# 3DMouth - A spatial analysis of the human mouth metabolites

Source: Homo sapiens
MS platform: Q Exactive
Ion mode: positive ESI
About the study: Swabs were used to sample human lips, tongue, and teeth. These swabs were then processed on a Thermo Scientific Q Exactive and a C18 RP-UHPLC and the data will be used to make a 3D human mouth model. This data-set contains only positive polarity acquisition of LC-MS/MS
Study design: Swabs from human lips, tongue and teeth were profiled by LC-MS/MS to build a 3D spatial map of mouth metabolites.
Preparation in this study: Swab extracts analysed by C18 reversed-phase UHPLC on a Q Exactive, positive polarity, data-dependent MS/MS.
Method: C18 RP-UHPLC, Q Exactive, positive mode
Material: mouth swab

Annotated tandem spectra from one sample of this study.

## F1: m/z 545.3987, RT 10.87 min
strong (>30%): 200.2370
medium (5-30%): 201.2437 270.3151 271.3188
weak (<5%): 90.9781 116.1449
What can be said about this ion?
No confident match or formula.

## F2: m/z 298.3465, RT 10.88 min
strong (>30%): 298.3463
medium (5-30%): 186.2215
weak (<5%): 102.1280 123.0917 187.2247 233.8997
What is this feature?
Composition C20H44N+; not identified further.
Peaks:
102.1280 C6H16N+
186.2215 C12H28N+
298.3463 C20H44N+ precursor

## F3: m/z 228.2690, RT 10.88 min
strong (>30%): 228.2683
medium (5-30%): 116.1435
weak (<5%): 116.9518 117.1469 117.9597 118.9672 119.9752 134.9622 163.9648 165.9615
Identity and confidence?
Composition C15H34N+; not identified further. Likely class: Organonitrogen compounds.
Peaks:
116.1435 C7H18N+
228.2683 C15H34N+ precursor

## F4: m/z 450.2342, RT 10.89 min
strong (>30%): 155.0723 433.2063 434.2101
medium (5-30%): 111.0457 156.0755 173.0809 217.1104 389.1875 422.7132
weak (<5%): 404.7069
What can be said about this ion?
Composition C20H36NO10+; not identified further.
Peaks:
111.0457 C6H7O2+
155.0723 C8H11O3+
173.0809 C8H13O4+
433.2063 C20H33O10+ (NH3 lost)

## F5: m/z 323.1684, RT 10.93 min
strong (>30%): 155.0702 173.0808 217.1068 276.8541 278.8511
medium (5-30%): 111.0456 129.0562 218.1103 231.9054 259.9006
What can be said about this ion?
Composition C14H27O8+; not identified further.
Peaks:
111.0456 C6H7O2+
129.0562 C6H9O3+
155.0702 C8H11O3+
173.0808 C8H13O4+
217.1068 C10H17O5+
